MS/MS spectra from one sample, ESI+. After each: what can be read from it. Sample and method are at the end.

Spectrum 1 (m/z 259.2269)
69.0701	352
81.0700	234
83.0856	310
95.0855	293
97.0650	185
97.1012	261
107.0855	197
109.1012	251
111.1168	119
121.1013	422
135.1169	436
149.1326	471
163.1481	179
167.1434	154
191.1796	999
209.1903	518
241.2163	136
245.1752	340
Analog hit: Methyl 12-hydroxyoctadecanoate | CCCCCCC(O)CCCCCCCCCCC(=O)OC | [M+H]+ | delta -56.0626 | -C4H8. Formula C15H30O3, [M+H]+. Probably C4H8 fewer (shorter chain); the site is not known. The scaffold is a hypothesis. tR 1406 s.
Peak assignments: 209.1903 C14H25O+ | 191.1796 C14H23+ | 163.1481 C12H19+ | 135.1169 C10H15+ | 121.1013 C9H13+ | 111.1168 C8H15+ | 109.1012 C8H13+ | 107.0855 C8H11+ | 97.1012 C7H13+ | 97.0650 C6H9O+ | 95.0855 C7H11+ | 83.0856 C6H11+ | 81.0700 C6H9+ | 69.0701 C5H9+

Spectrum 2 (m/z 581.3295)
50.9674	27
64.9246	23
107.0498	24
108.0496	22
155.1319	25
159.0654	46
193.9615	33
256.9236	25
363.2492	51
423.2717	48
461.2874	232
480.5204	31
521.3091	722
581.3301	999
C29H50NaO10+; most likely C29H50O10 as [M+Na]+. No structure assigned. Confidence 0.98. tR 1501 s.
Peak assignments: 581.3301 C29H50NaO10+ precursor | 521.3091 C27H46NaO8+ | 461.2874 C25H42NaO6+ | 423.2717 C22H40NaO6+ | 159.0654 C7H11O4+

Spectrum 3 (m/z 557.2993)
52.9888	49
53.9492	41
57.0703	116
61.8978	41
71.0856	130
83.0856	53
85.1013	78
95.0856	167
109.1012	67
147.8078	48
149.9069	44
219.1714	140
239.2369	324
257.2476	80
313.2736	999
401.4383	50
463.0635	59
C25H49O11S+; most likely C25H48O11S as [M+H]+. No structure assigned. Confidence 0.91. tR 1308 s.
Peak assignments: 313.2736 C19H37O3+ | 257.2476 C16H33O2+ | 239.2369 C16H31O+ | 109.1012 C8H13+ | 95.0856 C7H11+ | 85.1013 C6H13+ | 83.0856 C6H11+ | 71.0856 C5H11+ | 57.0703 C4H9+

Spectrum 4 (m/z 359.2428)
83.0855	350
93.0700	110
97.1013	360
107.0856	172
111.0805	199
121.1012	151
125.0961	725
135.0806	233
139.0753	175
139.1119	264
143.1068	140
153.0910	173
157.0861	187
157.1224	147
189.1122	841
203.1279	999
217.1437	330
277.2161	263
C19H35O6+; most likely C19H34O6 as [M+H]+. No structure assigned. Confidence 0.98. tR 1332 s.
Peak assignments: 277.2161 C18H29O2+ | 217.1437 C11H21O4+ | 203.1279 C10H19O4+ | 189.1122 C9H17O4+ | 157.1224 C9H17O2+ | 157.0861 C8H13O3+ | 153.0910 C9H13O2+ | 143.1068 C8H15O2+ | 139.1119 C9H15O+ | 139.0753 C8H11O2+ | 135.0806 C9H11O+ | 125.0961 C8H13O+ | 121.1012 C9H13+ | 111.0805 C7H11O+ | 107.0856 C8H11+ | 97.1013 C7H13+ | 93.0700 C7H9+ | 83.0855 C6H11+

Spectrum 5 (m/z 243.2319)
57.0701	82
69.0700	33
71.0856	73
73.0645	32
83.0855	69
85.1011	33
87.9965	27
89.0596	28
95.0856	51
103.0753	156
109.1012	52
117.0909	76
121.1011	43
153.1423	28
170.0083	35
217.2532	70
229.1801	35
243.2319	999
C15H31O2+; most likely C15H30O2 as [M+H]+. No structure assigned. Class: Fatty Acyls. Confidence 0.94. tR 1626 s.
Peak assignments: 243.2319 C15H31O2+ precursor | 121.1011 C9H13+ | 117.0909 C6H13O2+ | 109.1012 C8H13+ | 103.0753 C5H11O2+ | 95.0856 C7H11+ | 85.1011 C6H13+ | 83.0855 C6H11+ | 73.0645 C4H9O+ | 71.0856 C5H11+ | 69.0700 C5H9+ | 57.0701 C4H9+
Possible structures for C15H30O2 [M+H]+ (probability): Methyl tetradecanoate, CCCCCCCCCCCCCC(=O)OC, p=0.10 | none of these, p=0.90

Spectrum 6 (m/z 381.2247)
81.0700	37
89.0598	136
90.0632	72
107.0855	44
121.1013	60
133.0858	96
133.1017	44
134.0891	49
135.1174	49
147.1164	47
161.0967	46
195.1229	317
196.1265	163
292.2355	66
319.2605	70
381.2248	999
Composition C19H34NaO6+; not identified further. This ion alone may not settle the call. Confidence 0.96. tR 1335 s.
Peak assignments: 381.2248 C19H34NaO6+ precursor | 195.1229 C8H19O5+ | 161.0967 C11H13O+ | 147.1164 C11H15+ | 135.1174 C10H15+ | 133.1017 C10H13+ | 133.0858 C6H13O3+ | 121.1013 C9H13+ | 107.0855 C8H11+ | 89.0598 C4H9O2+ | 81.0700 C6H9+

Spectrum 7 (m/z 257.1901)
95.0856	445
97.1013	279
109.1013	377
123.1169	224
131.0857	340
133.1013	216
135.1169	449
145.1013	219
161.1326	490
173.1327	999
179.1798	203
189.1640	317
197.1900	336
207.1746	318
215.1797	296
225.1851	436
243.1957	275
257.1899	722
Composition C18H25O+; not identified further. Confidence 1.00. tR 1349 s.
Peak assignments: 257.1899 C18H25O+ precursor | 215.1797 C16H23+ | 207.1746 C14H23O+ | 189.1640 C14H21+ | 173.1327 C13H17+ | 161.1326 C12H17+ | 145.1013 C11H13+ | 135.1169 C10H15+ | 133.1013 C10H13+ | 131.0857 C10H11+ | 123.1169 C9H15+ | 109.1013 C8H13+ | 97.1013 C7H13+ | 95.0856 C7H11+

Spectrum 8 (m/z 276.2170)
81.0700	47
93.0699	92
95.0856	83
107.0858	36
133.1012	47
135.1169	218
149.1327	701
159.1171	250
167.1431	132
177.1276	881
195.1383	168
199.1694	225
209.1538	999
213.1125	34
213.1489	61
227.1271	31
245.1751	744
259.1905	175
C14H30NO4+; most likely C14H26O4 as [M+NH4]+. No structure assigned. Confidence 0.99. tR 1275 s.
Peak assignments: 259.1905 C14H27O4+ | 245.1751 C13H25O4+ | 213.1489 C12H21O3+ | 209.1538 C13H21O2+ | 199.1694 C12H23O2+ | 195.1383 C12H19O2+ | 177.1276 C12H17O+ | 167.1431 C11H19O+ | 159.1171 C12H15+ | 149.1327 C11H17+ | 135.1169 C10H15+ | 133.1012 C10H13+ | 95.0856 C7H11+ | 93.0699 C7H9+ | 81.0700 C6H9+

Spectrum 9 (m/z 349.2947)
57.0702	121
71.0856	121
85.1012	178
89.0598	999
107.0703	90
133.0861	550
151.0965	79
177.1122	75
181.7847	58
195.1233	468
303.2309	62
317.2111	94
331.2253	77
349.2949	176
Composition C19H41O5+; not identified further. Confidence 1.00. tR 1339 s.
Peak assignments: 349.2949 C19H41O5+ precursor | 195.1233 C8H19O5+ | 151.0965 C6H15O4+ | 107.0703 C4H11O3+ | 85.1012 C6H13+ | 71.0856 C5H11+ | 57.0702 C4H9+

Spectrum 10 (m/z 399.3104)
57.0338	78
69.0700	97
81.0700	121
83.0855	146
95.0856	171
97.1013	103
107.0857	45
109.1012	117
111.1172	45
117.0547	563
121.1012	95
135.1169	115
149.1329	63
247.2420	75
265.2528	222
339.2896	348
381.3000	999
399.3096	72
Tentative composition C23H43O5+. tR 1491 s.
Peak assignments: 399.3096 C23H43O5+ precursor | 381.3000 C23H41O4+ | 339.2896 C21H39O3+ | 265.2528 C18H33O+ | 247.2420 C18H31+ | 149.1329 C11H17+ | 135.1169 C10H15+ | 121.1012 C9H13+ | 117.0547 C5H9O3+ | 111.1172 C8H15+ | 109.1012 C8H13+ | 107.0857 C8H11+ | 97.1013 C7H13+ | 95.0856 C7H11+ | 83.0855 C6H11+ | 81.0700 C6H9+ | 69.0700 C5H9+ | 57.0338 C3H5O+

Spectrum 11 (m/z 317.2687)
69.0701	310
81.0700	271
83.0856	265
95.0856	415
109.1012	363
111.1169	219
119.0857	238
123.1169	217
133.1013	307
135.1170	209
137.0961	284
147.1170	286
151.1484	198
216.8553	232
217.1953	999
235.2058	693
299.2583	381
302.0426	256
C18H37O4+; most likely C18H36O4 as [M+H]+. No structure assigned. Confidence 0.98. tR 1353 s.
Peak assignments: 299.2583 C18H35O3+ | 235.2058 C16H27O+ | 217.1953 C16H25+ | 151.1484 C11H19+ | 147.1170 C11H15+ | 137.0961 C9H13O+ | 135.1170 C10H15+ | 133.1013 C10H13+ | 123.1169 C9H15+ | 119.0857 C9H11+ | 111.1169 C8H15+ | 109.1012 C8H13+ | 95.0856 C7H11+ | 83.0856 C6H11+ | 81.0700 C6H9+ | 69.0701 C5H9+

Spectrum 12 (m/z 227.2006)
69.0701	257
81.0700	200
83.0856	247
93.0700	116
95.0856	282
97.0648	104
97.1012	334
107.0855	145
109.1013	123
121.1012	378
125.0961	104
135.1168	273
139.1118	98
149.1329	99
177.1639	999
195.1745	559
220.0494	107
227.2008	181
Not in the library, but it fragments like FA 14:1 methyl ester offset by -14.0157 = -CH2. Likely C14H26O2, observed as [M+H]+. Most simply one CH2 fewer (demethylated form or lower homolog), position undetermined. The link is tentative. tR 1411 s.
Peak assignments: 227.2008 C14H27O2+ precursor | 195.1745 C13H23O+ | 177.1639 C13H21+ | 149.1329 C11H17+ | 139.1118 C9H15O+ | 125.0961 C8H13O+ | 121.1012 C9H13+ | 109.1013 C8H13+ | 107.0855 C8H11+ | 97.1012 C7H13+ | 97.0648 C6H9O+ | 95.0856 C7H11+ | 93.0700 C7H9+ | 83.0856 C6H11+ | 81.0700 C6H9+ | 69.0701 C5H9+

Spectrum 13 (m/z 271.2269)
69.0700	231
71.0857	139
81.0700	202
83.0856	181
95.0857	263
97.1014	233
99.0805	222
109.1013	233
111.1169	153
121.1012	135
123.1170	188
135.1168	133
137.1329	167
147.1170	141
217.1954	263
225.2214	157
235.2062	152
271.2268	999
Level 3: related to the [M+H]+ ion of 12-Hydroxy lauric acid, O=C(O)CCCCCCCCCCCO, with +C4H6 (+54.0470 Da). That gives C16H30O3 ([M+H]+). The scaffold is a hypothesis. tR 1430 s.
Peak assignments: 271.2268 C16H31O3+ precursor | 235.2062 C16H27O+ | 217.1954 C16H25+ | 147.1170 C11H15+ | 137.1329 C10H17+ | 135.1168 C10H15+ | 123.1170 C9H15+ | 121.1012 C9H13+ | 111.1169 C8H15+ | 109.1013 C8H13+ | 99.0805 C6H11O+ | 97.1014 C7H13+ | 95.0857 C7H11+ | 83.0856 C6H11+ | 81.0700 C6H9+ | 71.0857 C5H11+ | 69.0700 C5H9+

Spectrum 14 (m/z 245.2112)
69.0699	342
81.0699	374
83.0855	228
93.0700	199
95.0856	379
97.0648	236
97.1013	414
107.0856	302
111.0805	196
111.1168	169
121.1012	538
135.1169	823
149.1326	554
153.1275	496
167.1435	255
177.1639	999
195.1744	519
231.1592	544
Composition C14H29O3+; not identified further. Confidence 1.00. tR 1346 s.
Peak assignments: 195.1744 C13H23O+ | 177.1639 C13H21+ | 167.1435 C11H19O+ | 149.1326 C11H17+ | 121.1012 C9H13+ | 111.1168 C8H15+ | 111.0805 C7H11O+ | 107.0856 C8H11+ | 97.1013 C7H13+ | 97.0648 C6H9O+ | 95.0856 C7H11+ | 93.0700 C7H9+ | 83.0855 C6H11+ | 81.0699 C6H9+ | 69.0699 C5H9+

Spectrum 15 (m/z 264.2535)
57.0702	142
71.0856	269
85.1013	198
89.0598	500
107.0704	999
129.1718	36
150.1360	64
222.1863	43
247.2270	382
C14H34NO3+; most likely C14H30O3 as [M+NH4]+. No structure assigned. Confidence 0.91. tR 1272 s.
Peak assignments: 247.2270 C14H31O3+ | 107.0704 C4H11O3+ | 85.1013 C6H13+ | 71.0856 C5H11+ | 57.0702 C4H9+
Possible structures for C14H30O3 [M+NH4]+ (probability): 2-(2-decoxyethoxy)ethanol, CCCCCCCCCCOCCOCCO, p=0.42 | 2-[2-(8-methylnonoxy)ethoxy]ethanol, CC(C)CCCCCCCOCCOCCO, p=0.05 | 2-[2-(3-methylnonoxy)ethoxy]ethanol, CCCCCCC(C)CCOCCOCCO, p=0.04 | 2-[2-(7-methylnonoxy)ethoxy]ethanol, CCC(C)CCCCCCOCCOCCO, p=0.03 | none of these, p=0.46

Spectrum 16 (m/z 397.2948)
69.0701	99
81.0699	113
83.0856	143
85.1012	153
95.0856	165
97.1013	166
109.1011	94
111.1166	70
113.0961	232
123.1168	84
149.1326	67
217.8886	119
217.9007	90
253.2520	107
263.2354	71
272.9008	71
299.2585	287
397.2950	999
Composition C23H41O5+; not identified further. Confidence 0.96. tR 1403 s.
Peak assignments: 397.2950 C23H41O5+ precursor | 299.2585 C18H35O3+ | 253.2520 C17H33O+ | 149.1326 C11H17+ | 123.1168 C9H15+ | 113.0961 C7H13O+ | 111.1166 C8H15+ | 109.1011 C8H13+ | 97.1013 C7H13+ | 95.0856 C7H11+ | 85.1012 C6H13+ | 83.0856 C6H11+ | 81.0699 C6H9+ | 69.0701 C5H9+

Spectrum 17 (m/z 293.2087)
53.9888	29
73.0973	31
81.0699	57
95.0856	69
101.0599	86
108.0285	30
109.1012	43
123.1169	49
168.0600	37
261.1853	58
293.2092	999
Composition C16H30NaO3+; not identified further. This ion alone may not settle the call. Confidence 0.92. tR 1399 s.
Peak assignments: 293.2092 C16H30NaO3+ precursor | 123.1169 C9H15+ | 109.1012 C8H13+ | 101.0599 C5H9O2+ | 95.0856 C7H11+ | 81.0699 C6H9+

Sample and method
Source given for the study: environmental samples
Material: algae extract 15% in marine DOM
Method: laboratory 24
Extract: PPL solid-phase extraction
Study: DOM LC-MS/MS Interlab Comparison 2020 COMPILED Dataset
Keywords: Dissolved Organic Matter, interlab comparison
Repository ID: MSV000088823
